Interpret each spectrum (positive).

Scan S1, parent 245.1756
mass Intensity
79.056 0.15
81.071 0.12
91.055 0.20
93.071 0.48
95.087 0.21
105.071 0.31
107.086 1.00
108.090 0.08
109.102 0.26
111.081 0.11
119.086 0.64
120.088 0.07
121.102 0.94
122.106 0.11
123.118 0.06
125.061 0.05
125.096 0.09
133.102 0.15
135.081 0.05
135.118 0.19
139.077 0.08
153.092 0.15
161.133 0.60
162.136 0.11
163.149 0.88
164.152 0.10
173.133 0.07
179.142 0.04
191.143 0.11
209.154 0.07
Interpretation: Ion C13H25O4+, likely [M+H]+ of C13H24O4; structure open. Class: Prenol lipids. Estimated probability 0.95. Observed at 3.3 min.
Assigned peaks: 79.056 C6H7+ (loss of C7H18O4); 81.071 C6H9+ (loss of C7H16O4); 91.055 C7H7+ (loss of C6H18O4); 93.071 C7H9+ (loss of C6H16O4); 95.087 C7H11+ (loss of C6H14O4); 105.071 C8H9+ (loss of C5H16O4); 107.086 C8H11+ (loss of C5H14O4); 109.102 C8H13+ (loss of C5H12O4); 111.081 C7H11O+ (loss of C6H14O3); 119.086 C9H11+ (loss of C4H14O4); 121.102 C9H13+ (loss of C4H12O4); 123.118 C9H15+ (loss of C4H10O4); 125.061 C7H9O2+ (loss of C6H16O2); 125.096 C8H13O+ (loss of C5H12O3); 133.102 C10H13+ (loss of C3H12O4); 135.118 C10H15+ (loss of C3H10O4); 161.133 C12H17+ (loss of CH8O4); 163.149 C12H19+ (loss of CH6O4); 173.133 C13H17+ (loss of H8O4); 191.143 C13H19O+ (loss of 3 H2O); 209.154 C13H21O2+ (loss of 2 H2O)

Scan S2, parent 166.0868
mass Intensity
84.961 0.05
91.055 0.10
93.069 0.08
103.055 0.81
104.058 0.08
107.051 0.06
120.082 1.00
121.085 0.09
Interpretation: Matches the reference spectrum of Phenylalanine. Formula C9H11NO2, ion [M+H]+, structure NC(Cc1ccccc1)C(=O)O. Isomers are not excluded. Observed at 0.6 min.
Assigned peaks: 91.055 C7H7+ benzyl/tropylium; 93.069 C7H9+ (*Cc1ccccc1); 103.055 C8H7+ (loss of CH5NO2); 107.051 C7H7O+ (loss of C2H5NO); 120.082 C8H10N+ phenylalanine immonium

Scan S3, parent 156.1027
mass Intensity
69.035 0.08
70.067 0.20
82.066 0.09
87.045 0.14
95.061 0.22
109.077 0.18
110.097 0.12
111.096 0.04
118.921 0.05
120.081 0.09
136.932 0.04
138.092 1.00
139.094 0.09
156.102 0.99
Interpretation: Ion C8H14NO2+, likely [M+H]+ of C8H13NO2; structure open. Estimated probability 0.99. Observed at 0.3 min.
Assigned peaks: 69.035 C4H5O+ (loss of C4H9NO); 70.067 C4H8N+ (loss of C4H6O2); 82.066 C5H8N+ (loss of C3H6O2); 87.045 C4H7O2+ (loss of C4H7N); 110.097 C7H12N+ (loss of CH2O2); 120.081 C8H10N+ (loss of 2 H2O); 138.092 C8H12NO+ (loss of H2O); 156.102 C8H14NO2+ precursor
Structure candidates for C8H13NO2 [M+H]+, most likely first: Laburninic acid, O=C(O)C1CCN2CCCC12 (0.32); something else (0.68)

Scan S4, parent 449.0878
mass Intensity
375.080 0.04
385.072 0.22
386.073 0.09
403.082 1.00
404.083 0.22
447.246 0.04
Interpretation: Ion C24H17O9+, likely [M+H]+ of C24H16O9; structure open. Estimated probability 0.95. Observed at 3.9 min.
Assigned peaks: 385.072 C23H13O6+ (loss of CH2O2 + H2O); 403.082 C23H15O7+ (loss of CH2O2)
Structure candidates for C24H16O9 [M+H]+, most likely first: CC(C(=O)O)c1c(O)cc2c(c1C(=O)O)C1(OC(=O)c3ccccc31)c1ccc(O)cc1O2 (0.04); 11-O-Demethyl-6-deoxypradinone I, Cc1cc2c(c(O)c1C(=O)O)-c1c(cc3c(c1O)C(=O)c1cc(O)cc(O)c1C3=O)CC2O (0.04); CC(C(=O)O)c1ccc2c(c1C(=O)O)C(=O)OC21c2ccc(O)cc2Oc2cc(O)ccc21 (0.04); something else (0.88)

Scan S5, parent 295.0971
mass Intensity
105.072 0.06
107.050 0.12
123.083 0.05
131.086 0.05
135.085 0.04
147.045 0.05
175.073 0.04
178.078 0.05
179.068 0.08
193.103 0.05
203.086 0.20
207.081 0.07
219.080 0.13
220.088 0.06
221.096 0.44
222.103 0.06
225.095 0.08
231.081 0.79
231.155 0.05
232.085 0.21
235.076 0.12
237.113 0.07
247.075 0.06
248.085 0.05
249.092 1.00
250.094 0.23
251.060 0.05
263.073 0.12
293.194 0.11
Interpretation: The ion is C18H15O4+. Estimated probability 1.00. Observed at 3.7 min.
Assigned peaks: 105.072 C8H9+ (loss of C10H6O4); 107.050 C7H7O+ (loss of C11H8O3); 131.086 C10H11+ (loss of C8H4O4); 147.045 C9H7O2+ (loss of C9H8O2); 193.103 C15H13+ (loss of C3H2O4); 203.086 C16H11+ (loss of C2H4O4); 207.081 C15H11O+ (loss of C3H4O3); 219.080 C16H11O+ (loss of C2H4O3); 221.096 C16H13O+ (loss of C2H2O3); 231.081 C17H11O+ (loss of CH2O2 + H2O); 235.076 C16H11O2+ (loss of C2H4O2); 247.075 C17H11O2+ (loss of CH4O2); 249.092 C17H13O2+ (loss of CH2O2); 263.073 C17H11O3+ (loss of CH4O)

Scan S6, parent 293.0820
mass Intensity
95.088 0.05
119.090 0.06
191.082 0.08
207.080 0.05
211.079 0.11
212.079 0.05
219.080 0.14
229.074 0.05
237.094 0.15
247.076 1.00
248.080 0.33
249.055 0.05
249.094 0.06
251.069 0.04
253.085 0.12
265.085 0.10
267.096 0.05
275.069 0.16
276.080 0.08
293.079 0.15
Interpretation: The ion is C18H13O4+. Estimated probability 1.00. Observed at 3.5 min.
Assigned peaks: 207.080 C15H11O+ (loss of C3H2O3); 211.079 C14H11O2+ (loss of C4H2O2); 219.080 C16H11O+ (loss of C2H2O3); 237.094 C16H13O2+ (loss of C2O2); 247.076 C17H11O2+ (loss of CH2O2); 249.055 C16H9O3+ (loss of C2H4O); 249.094 C17H13O2+ (loss of CO2); 265.085 C17H13O3+ (loss of CO); 275.069 C18H11O3+ (loss of H2O); 293.079 C18H13O4+ precursor
Structure candidates for C18H12O4 [M+H]+, most likely first: 2,3-bis(4-hydroxyphenyl)cyclohexa-2,5-diene-1,4-dione, O=C1C=CC(=O)C(c2ccc(O)cc2)=C1c1ccc(O)cc1 (0.06); 4,5,9-trihydroxy-2-methylbenzo[b]fluoren-10-one, Cc1cc(O)c2c(c1)C=C1C(=O)c3c(O)cccc3C(O)=C12 (0.04); something else (0.90)

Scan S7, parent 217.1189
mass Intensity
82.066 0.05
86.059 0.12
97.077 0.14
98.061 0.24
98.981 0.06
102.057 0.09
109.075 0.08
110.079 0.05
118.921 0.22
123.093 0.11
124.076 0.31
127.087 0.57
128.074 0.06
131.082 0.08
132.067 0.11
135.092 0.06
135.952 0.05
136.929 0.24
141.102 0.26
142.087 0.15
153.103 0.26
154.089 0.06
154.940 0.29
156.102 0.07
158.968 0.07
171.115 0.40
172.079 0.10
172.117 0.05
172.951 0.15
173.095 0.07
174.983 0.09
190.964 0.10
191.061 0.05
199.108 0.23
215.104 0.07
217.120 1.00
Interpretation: The ion is C9H17N2O4+. Estimated probability 0.98. Observed at 0.3 min.
Assigned peaks: 82.066 C5H8N+ (loss of C4H9NO4); 86.059 C4H8NO+ (loss of C5H9NO3); 97.077 C5H9N2+ (loss of C4H8O4); 98.061 C5H8NO+ (loss of C4H9NO3); 102.057 C4H8NO2+ (loss of C5H9NO2); 109.075 C6H9N2+ (loss of C3H8O4); 123.093 C7H11N2+ (loss of C2H6O4); 124.076 C7H10NO+ (loss of C2H7NO3); 127.087 C6H11N2O+ (loss of C3H6O3); 131.082 C5H11N2O2+ (loss of C4H6O2); 132.067 C5H10NO3+ (loss of C4H7NO); 135.092 C8H11N2+ (loss of CH6O4); 141.102 C7H13N2O+ (loss of C2H4O3); 142.087 C7H12NO2+ (loss of C2H5NO2); 153.103 C8H13N2O+ (loss of CH2O2 + H2O); 156.102 C8H14NO2+ (loss of CH3NO2); 171.115 C8H15N2O2+ (loss of CH2O2); 173.095 C7H13N2O3+ (loss of C2H4O); 199.108 C9H15N2O3+ (loss of H2O); 217.120 C9H17N2O4+ precursor

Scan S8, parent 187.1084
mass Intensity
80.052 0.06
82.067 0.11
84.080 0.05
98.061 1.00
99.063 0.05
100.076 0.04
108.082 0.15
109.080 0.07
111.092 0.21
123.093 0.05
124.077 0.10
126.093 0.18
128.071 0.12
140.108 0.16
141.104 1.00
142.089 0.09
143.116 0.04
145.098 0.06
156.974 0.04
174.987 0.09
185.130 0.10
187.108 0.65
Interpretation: The ion is C8H15N2O3+. Estimated probability 0.98. Observed at 0.3 min.
Assigned peaks: 82.067 C5H8N+ (loss of C3H7NO3); 84.080 C5H10N+ (loss of C3H5NO3); 98.061 C5H8NO+ (loss of C3H7NO2); 100.076 C5H10NO+ (loss of C3H5NO2); 108.082 C7H10N+ (loss of CH5NO3); 111.092 C6H11N2+ (loss of C2H4O3); 123.093 C7H11N2+ (loss of CH2O2 + H2O); 124.077 C7H10NO+ (loss of CH5NO2); 126.093 C7H12NO+ (loss of CH3NO2); 128.071 C6H10NO2+ (loss of C2H5NO); 141.104 C7H13N2O+ (loss of CH2O2); 142.089 C7H12NO2+ (loss of CH3NO); 145.098 C6H13N2O2+ (loss of C2H2O); 187.108 C8H15N2O3+ precursor

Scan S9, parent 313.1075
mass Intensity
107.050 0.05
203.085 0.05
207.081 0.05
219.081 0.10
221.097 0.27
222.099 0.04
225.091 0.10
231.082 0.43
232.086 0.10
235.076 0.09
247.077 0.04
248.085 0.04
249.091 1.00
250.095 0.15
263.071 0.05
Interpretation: Ion C18H17O5+, likely [M+H]+ of C18H16O5; structure open. Estimated probability 0.97. Observed at 3.6 min.
Assigned peaks: 107.050 C7H7O+; 203.085 C16H11+ (loss of C2H6O5); 207.081 C15H11O+ (loss of C3H6O4); 219.081 C16H11O+ (loss of C2H6O4); 221.097 C16H13O+ (loss of C2H4O4); 225.091 C15H13O2+ (loss of C3H4O3); 231.082 C17H11O+ (loss of CH6O4); 235.076 C16H11O2+ (loss of C2H6O3); 247.077 C17H11O2+ (loss of CH6O3); 249.091 C17H13O2+ (loss of CH2O2 + H2O); 263.071 C17H11O3+ (loss of CH6O2)

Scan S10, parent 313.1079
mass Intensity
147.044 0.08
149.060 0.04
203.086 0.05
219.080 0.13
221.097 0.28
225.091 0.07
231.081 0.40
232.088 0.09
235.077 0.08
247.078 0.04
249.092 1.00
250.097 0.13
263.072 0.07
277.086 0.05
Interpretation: Ion C18H17O5+, likely [M+H]+ of C18H16O5; structure open. Estimated probability 0.95. Observed at 3.7 min.
Assigned peaks: 147.044 C9H7O2+ (loss of C9H10O3); 149.060 C9H9O2+ (loss of C9H8O3); 203.086 C16H11+ (loss of C2H6O5); 219.080 C16H11O+ (loss of C2H6O4); 221.097 C16H13O+ (loss of C2H4O4); 225.091 C15H13O2+ (loss of C3H4O3); 231.081 C17H11O+ (loss of CH6O4); 235.077 C16H11O2+ (loss of C2H6O3); 247.078 C17H11O2+ (loss of CH6O3); 249.092 C17H13O2+ (loss of CH2O2 + H2O); 263.072 C17H11O3+ (loss of CH6O2); 277.086 C18H13O3+ (loss of 2 H2O)

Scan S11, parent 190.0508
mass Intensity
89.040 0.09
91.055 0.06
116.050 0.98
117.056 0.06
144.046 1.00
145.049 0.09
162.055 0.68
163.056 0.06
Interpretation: Level 2: Kynurenic acid | C10H7NO3 | [M+H]+ | O=C(O)c1cc(=O)c2ccccc2[nH]1. Observed at 3.4 min.
Assigned peaks: 89.040 C7H5+ (loss of C3H3NO3); 116.050 C8H6N+ (loss of C2H2O3); 144.046 C9H6NO+ (loss of CH2O2); 162.055 C9H8NO2+ (loss of CO)

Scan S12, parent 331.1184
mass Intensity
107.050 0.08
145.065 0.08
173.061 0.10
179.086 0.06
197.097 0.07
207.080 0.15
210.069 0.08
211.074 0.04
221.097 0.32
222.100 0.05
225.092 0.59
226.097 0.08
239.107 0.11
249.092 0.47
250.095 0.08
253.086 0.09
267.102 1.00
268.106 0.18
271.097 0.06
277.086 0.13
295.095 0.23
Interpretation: Ion C18H19O6+, likely [M+H]+ of C18H18O6; structure open. Estimated probability 1.00. Observed at 3.8 min.
Assigned peaks: 107.050 C7H7O+; 145.065 C10H9O+ (loss of C8H10O5); 173.061 C11H9O2+ (loss of C7H10O4); 179.086 C14H11+ (loss of C4H8O6); 197.097 C14H13O+ (loss of C4H6O5); 207.080 C15H11O+ (loss of C3H8O5); 221.097 C16H13O+ (loss of C2H6O5); 225.092 C15H13O2+ (loss of C3H6O4); 239.107 C16H15O2+ (loss of C2H4O4); 249.092 C17H13O2+ (loss of CH6O4); 253.086 C16H13O3+ (loss of C2H6O3); 267.102 C17H15O3+ (loss of CH2O2 + H2O); 271.097 C16H15O4+ (loss of C2H4O2); 277.086 C18H13O3+ (loss of 3 H2O); 295.095 C18H15O4+ (loss of 2 H2O)

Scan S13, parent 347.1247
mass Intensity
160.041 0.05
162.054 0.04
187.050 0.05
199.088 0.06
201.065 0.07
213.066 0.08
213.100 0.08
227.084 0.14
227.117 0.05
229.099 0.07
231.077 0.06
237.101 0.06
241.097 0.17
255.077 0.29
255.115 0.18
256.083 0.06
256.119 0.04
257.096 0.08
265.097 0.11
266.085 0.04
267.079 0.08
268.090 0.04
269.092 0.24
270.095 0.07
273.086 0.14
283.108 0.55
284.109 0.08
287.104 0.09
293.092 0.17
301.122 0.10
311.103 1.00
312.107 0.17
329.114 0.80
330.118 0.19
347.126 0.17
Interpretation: Ion C17H19N2O6+, likely [M+H]+ of C17H18N2O6; structure open. Estimated probability 0.94. Observed at 3.5 min.
Assigned peaks: 160.041 C9H6NO2+ (loss of C8H13NO4); 187.050 C10H7N2O2+ (loss of C7H12O4); 199.088 C12H11N2O+ (loss of C5H8O5); 213.066 C12H9N2O2+ (loss of C5H10O4); 227.084 C13H11N2O2+ (loss of C4H8O4); 229.099 C13H13N2O2+ (loss of C4H6O4); 231.077 C12H11N2O3+ (loss of C5H8O3); 241.097 C14H13N2O2+ (loss of C3H6O4); 255.077 C14H11N2O3+ (loss of C3H8O3); 255.115 C15H15N2O2+ (loss of C2H4O4); 257.096 C14H13N2O3+ (loss of C3H6O3); 265.097 C16H13N2O2+ (loss of CH6O4); 266.085 C16H12NO3+ (loss of CH7NO3); 267.079 C15H11N2O3+ (loss of C2H8O3); 269.092 C15H13N2O3+ (loss of C2H6O3); 273.086 C14H13N2O4+ (loss of C3H6O2); 283.108 C16H15N2O3+ (loss of CH2O2 + H2O); 287.104 C15H15N2O4+ (loss of C2H4O2); 293.092 C17H13N2O3+ (loss of 3 H2O); 301.122 C16H17N2O4+ (loss of CH2O2); 311.103 C17H15N2O4+ (loss of 2 H2O); 329.114 C17H17N2O5+ (loss of H2O); 347.126 C17H19N2O6+ precursor

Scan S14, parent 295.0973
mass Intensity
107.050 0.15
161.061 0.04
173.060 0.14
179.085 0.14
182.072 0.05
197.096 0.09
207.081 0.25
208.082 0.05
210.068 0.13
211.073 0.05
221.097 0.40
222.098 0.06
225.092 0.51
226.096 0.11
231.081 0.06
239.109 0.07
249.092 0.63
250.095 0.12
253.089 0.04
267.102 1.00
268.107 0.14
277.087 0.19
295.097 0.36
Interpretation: The ion is C18H15O4+. Estimated probability 1.00. Observed at 3.8 min.
Assigned peaks: 107.050 C7H7O+ (loss of C11H8O3); 161.061 C10H9O2+ (loss of C8H6O2); 173.060 C11H9O2+ (loss of C7H6O2); 179.085 C14H11+ (loss of C4H4O4); 197.096 C14H13O+ (loss of C4H2O3); 207.081 C15H11O+ (loss of C3H4O3); 221.097 C16H13O+ (loss of C2H2O3); 225.092 C15H13O2+ (loss of C3H2O2); 231.081 C17H11O+ (loss of CH2O2 + H2O); 239.109 C16H15O2+ (loss of C2O2); 249.092 C17H13O2+ (loss of CH2O2); 253.089 C16H13O3+ (loss of C2H2O); 267.102 C17H15O3+ (loss of CO); 277.087 C18H13O3+ (loss of H2O); 295.097 C18H15O4+ precursor

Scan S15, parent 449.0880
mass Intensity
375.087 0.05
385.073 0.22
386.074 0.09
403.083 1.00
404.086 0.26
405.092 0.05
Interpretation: Ion C24H17O9+, likely [M+H]+ of C24H16O9; structure open. Estimated probability 0.98. Observed at 4.1 min.
Assigned peaks: 375.087 C22H15O6+ (loss of C2H2O3); 385.073 C23H13O6+ (loss of CH2O2 + H2O); 403.083 C23H15O7+ (loss of CH2O2)
Structure candidates for C24H16O9 [M+H]+, most likely first: CC(C(=O)O)c1c(O)cc2c(c1C(=O)O)C1(OC(=O)c3ccccc31)c1ccc(O)cc1O2 (0.04); 11-O-Demethyl-6-deoxypradinone I, Cc1cc2c(c(O)c1C(=O)O)-c1c(cc3c(c1O)C(=O)c1cc(O)cc(O)c1C3=O)CC2O (0.04); CC(C(=O)O)c1ccc2c(c1C(=O)O)C(=O)OC21c2ccc(O)cc2Oc2cc(O)ccc21 (0.04); something else (0.88)

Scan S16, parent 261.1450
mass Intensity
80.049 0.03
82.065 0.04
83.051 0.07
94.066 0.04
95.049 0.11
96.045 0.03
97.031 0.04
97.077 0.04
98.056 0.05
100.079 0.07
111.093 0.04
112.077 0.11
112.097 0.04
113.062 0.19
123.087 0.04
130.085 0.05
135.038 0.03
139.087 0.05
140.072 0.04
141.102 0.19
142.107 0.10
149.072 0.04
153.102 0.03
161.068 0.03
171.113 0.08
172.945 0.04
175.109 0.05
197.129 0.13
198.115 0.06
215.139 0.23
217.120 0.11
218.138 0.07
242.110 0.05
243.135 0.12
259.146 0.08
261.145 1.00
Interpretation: Best ion formula, uncertain: C11H21N2O5+. Estimated probability 0.54. Observed at 0.3 min.
Assigned peaks: 80.049 C5H6N+ (loss of C6H15NO5); 82.065 C5H8N+ (loss of C6H13NO5); 83.051 C5H7O+ (loss of C6H14N2O4); 94.066 C6H8N+ (loss of C5H13NO5); 95.049 C6H7O+ (loss of C5H14N2O4); 96.045 C5H6NO+ (loss of C6H15NO4); 97.031 C5H5O2+ (loss of C6H16N2O3); 97.077 C5H9N2+ (loss of C6H12O5); 111.093 C6H11N2+ (loss of C5H10O5); 112.077 C6H10NO+ (loss of C5H11NO4); 113.062 C6H9O2+ (loss of C5H12N2O3); 130.085 C6H12NO2+ (loss of C5H9NO3); 139.087 C7H11N2O+ (loss of C4H10O4); 140.072 C7H10NO2+ (loss of C4H11NO3); 141.102 C7H13N2O+ (loss of C4H8O4); 149.072 C8H9N2O+ (loss of C3H12O4); 153.102 C8H13N2O+ (loss of C3H8O4); 171.113 C8H15N2O2+ (loss of C3H6O3); 175.109 C7H15N2O3+ (loss of C4H6O2); 197.129 C10H17N2O2+ (loss of CH2O2 + H2O); 198.115 C10H16NO3+ (loss of CH5NO2); 215.139 C10H19N2O3+ (loss of CH2O2); 217.120 C9H17N2O4+ (loss of C2H4O); 218.138 C10H20NO4+ (loss of HNCO); 243.135 C11H19N2O4+ (loss of H2O); 261.145 C11H21N2O5+ precursor

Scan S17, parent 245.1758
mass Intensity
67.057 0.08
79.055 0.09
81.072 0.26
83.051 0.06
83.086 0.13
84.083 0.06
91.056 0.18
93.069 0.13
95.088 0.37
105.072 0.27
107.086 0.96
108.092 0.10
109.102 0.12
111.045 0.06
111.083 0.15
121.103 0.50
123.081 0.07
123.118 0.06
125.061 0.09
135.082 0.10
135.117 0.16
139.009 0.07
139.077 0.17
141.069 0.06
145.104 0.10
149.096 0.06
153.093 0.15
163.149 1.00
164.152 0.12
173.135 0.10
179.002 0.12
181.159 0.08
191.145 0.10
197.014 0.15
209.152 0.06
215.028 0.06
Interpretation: Ion C13H25O4+, likely [M+H]+ of C13H24O4; structure open. Estimated probability 0.92. Observed at 3.3 min.
Assigned peaks: 67.057 C5H7+ (loss of C8H18O4); 79.055 C6H7+ (loss of C7H18O4); 81.072 C6H9+ (loss of C7H16O4); 83.051 C5H7O+ (loss of C8H18O3); 83.086 C6H11+ (loss of C7H14O4); 91.056 C7H7+ (loss of C6H18O4); 93.069 C7H9+ (loss of C6H16O4); 95.088 C7H11+ (loss of C6H14O4); 105.072 C8H9+ (loss of C5H16O4); 107.086 C8H11+ (loss of C5H14O4); 109.102 C8H13+ (loss of C5H12O4); 111.045 C6H7O2+ (loss of C7H18O2); 111.083 C7H11O+ (loss of C6H14O3); 121.103 C9H13+ (loss of C4H12O4); 123.081 C8H11O+ (loss of C5H14O3); 123.118 C9H15+ (loss of C4H10O4); 125.061 C7H9O2+ (loss of C6H16O2); 135.117 C10H15+ (loss of C3H10O4); 145.104 C11H13+ (loss of C2H12O4); 149.096 C10H13O+ (loss of C3H12O3); 163.149 C12H19+ (loss of CH6O4); 173.135 C13H17+ (loss of H8O4); 181.159 C12H21O+ (loss of CH2O2 + H2O); 191.145 C13H19O+ (loss of 3 H2O)

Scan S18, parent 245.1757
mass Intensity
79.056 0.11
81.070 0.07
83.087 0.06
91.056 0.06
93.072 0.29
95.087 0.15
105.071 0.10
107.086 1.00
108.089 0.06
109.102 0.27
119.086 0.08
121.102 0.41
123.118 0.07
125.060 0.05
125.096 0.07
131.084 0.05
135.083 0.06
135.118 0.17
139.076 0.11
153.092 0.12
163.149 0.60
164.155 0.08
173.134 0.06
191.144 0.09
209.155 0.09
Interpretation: The ion is C13H25O4+. Estimated probability 1.00. Observed at 3.5 min.
Assigned peaks: 79.056 C6H7+ (loss of C7H18O4); 81.070 C6H9+ (loss of C7H16O4); 83.087 C6H11+ (loss of C7H14O4); 91.056 C7H7+ (loss of C6H18O4); 93.072 C7H9+ (loss of C6H16O4); 95.087 C7H11+ (loss of C6H14O4); 105.071 C8H9+ (loss of C5H16O4); 107.086 C8H11+ (loss of C5H14O4); 109.102 C8H13+ (loss of C5H12O4); 119.086 C9H11+ (loss of C4H14O4); 121.102 C9H13+ (loss of C4H12O4); 123.118 C9H15+ (loss of C4H10O4); 125.060 C7H9O2+ (loss of C6H16O2); 125.096 C8H13O+ (loss of C5H12O3); 135.118 C10H15+ (loss of C3H10O4); 163.149 C12H19+ (loss of CH6O4); 173.134 C13H17+ (loss of H8O4); 191.144 C13H19O+ (loss of 3 H2O); 209.155 C13H21O2+ (loss of 2 H2O)

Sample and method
Organism: Ceratotherium simum simum
MS platform: maXis
Study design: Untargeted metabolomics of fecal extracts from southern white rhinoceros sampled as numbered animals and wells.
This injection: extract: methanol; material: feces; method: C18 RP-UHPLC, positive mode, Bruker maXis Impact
Study: SD Zoo - TheWilds - Maxis
Keywords: Rhino, fecal
MassIVE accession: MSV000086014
